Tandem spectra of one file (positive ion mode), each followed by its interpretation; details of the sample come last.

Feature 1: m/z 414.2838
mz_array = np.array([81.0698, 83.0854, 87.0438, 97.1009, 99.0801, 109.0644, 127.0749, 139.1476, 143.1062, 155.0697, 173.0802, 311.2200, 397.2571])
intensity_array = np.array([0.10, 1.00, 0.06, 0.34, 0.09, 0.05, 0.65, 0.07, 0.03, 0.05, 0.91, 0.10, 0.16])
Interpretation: Ion C22H40NO6+, likely [M+NH4]+ of C22H36O6; structure open. Estimated probability 0.98. Eluted at 364 s.

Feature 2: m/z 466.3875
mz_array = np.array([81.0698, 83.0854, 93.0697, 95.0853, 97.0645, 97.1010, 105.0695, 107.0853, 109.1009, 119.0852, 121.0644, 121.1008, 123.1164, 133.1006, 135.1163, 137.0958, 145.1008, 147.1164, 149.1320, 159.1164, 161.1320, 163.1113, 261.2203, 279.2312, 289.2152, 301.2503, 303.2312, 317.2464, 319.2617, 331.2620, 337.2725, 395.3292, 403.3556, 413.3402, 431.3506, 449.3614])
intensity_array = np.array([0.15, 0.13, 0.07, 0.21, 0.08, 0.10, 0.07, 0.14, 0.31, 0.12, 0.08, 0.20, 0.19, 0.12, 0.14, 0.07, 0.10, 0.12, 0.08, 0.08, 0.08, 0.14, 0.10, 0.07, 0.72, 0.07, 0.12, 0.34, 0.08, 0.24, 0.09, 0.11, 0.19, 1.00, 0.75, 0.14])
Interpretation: Ion C28H52NO4+, likely [M+NH4]+ of C28H48O4; structure open. Estimated probability 0.96. Eluted at 408 s.

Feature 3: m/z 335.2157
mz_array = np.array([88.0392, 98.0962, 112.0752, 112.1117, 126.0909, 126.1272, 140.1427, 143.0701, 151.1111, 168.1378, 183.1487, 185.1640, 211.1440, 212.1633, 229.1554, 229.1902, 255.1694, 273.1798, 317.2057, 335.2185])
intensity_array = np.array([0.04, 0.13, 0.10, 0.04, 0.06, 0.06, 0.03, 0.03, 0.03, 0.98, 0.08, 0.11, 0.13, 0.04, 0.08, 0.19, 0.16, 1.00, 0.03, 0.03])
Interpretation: Ion C15H31N2O6+, likely [M+H]+ of C15H30N2O6; structure open. Likely class: Carboxylic acids and derivatives. Estimated probability 1.00. Eluted at 435 s.
Chance of each structure for C15H30N2O6 [M+H]+: 0.19 CC(CCNC(=O)OCCO)CC(C)(C)CNC(=O)OCCO | 0.11 CC(CNC(=O)OCCO)CC(C)(C)CCNC(=O)OCCO | 0.04 O=C(NCCCCCCCCCNC(=O)OCCO)OCCO (in silico) | 0.66 something else

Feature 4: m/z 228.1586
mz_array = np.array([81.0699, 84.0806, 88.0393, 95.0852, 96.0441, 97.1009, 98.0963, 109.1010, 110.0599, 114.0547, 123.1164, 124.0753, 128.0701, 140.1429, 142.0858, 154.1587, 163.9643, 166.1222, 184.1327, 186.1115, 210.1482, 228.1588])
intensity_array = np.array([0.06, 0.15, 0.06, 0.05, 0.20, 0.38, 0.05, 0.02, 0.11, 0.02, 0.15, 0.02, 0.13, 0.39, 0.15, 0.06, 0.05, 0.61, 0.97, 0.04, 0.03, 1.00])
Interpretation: Composition C12H22NO3+; not identified further. Estimated probability 0.99. Eluted at 391 s.

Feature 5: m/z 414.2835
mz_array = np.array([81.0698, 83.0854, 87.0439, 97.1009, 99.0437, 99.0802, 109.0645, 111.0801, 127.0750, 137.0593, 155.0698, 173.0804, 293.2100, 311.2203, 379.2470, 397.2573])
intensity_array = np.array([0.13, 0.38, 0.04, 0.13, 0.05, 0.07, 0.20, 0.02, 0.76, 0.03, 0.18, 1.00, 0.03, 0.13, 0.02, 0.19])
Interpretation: Ion C22H40NO6+, likely [M+NH4]+ of C22H36O6; structure open. Estimated probability 0.98. Eluted at 357 s.

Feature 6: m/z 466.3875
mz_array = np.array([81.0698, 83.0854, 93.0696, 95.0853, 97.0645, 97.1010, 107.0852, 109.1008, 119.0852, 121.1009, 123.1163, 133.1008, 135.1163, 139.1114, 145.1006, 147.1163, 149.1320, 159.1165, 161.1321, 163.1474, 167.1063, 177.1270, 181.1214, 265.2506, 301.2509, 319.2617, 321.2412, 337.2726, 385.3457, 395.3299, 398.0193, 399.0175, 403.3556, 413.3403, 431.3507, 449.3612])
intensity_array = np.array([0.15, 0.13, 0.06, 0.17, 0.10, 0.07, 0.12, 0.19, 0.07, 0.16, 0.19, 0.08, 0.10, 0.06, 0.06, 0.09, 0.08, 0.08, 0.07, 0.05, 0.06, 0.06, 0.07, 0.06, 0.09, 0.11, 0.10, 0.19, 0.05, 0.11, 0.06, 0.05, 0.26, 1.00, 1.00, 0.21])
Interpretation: Composition C28H52NO4+; not identified further. Estimated probability 0.99. Eluted at 402 s.

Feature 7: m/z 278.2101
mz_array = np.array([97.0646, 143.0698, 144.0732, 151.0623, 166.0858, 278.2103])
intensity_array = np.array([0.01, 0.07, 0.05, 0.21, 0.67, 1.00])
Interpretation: [M+H]+ of C17H27NO2: 2-Ethylhexyl 4-(dimethylamino)benzoate, CCCCC(CC)COC(=O)c1ccc(N(C)C)cc1. Likely class: Benzene and substituted derivatives. Estimated probability 0.91. Eluted at 395 s.
Chance of each structure for C17H27NO2 [M+H]+: 0.91 2-Ethylhexyl 4-(dimethylamino)benzoate, CCCCC(CC)COC(=O)c1ccc(N(C)C)cc1 | 0.09 something else

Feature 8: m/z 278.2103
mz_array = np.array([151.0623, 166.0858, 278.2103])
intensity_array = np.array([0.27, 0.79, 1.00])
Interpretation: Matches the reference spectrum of 2-Ethylhexyl 4-(dimethylamino)benzoate. Formula C17H27NO2, ion [M+H]+, structure CCCCC(CC)COC(=O)c1ccc(N(C)C)cc1. Could also be Terbucarb (CNC(=O)Oc1c(C(C)(C)C)cc(C)cc1C(C)(C)C). (Benzenoids > Benzene and substituted derivatives). Eluted at 379 s.

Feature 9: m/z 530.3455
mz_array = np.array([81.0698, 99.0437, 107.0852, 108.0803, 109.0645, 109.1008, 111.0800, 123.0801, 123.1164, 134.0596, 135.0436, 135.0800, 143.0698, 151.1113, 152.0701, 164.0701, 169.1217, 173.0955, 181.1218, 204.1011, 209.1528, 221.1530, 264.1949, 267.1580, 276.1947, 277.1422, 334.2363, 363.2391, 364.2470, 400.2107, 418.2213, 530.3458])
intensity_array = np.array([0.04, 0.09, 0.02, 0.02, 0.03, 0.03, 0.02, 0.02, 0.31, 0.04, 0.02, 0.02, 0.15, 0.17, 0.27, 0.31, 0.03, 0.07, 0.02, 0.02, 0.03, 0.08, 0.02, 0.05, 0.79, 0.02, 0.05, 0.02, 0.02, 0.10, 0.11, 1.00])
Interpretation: Composition C31H48NO6+; not identified further. Estimated probability 0.94. Eluted at 398 s.

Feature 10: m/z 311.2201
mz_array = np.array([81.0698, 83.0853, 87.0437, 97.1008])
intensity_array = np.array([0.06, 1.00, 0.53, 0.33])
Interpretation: Ion formula probably C18H31O4+. Estimated probability 0.73. Eluted at 384 s.

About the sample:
Organism: Homo sapiens
Acquired on: Q Exactive
This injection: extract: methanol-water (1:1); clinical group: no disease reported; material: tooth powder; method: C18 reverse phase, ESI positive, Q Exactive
Title: phase2 1000 teeth
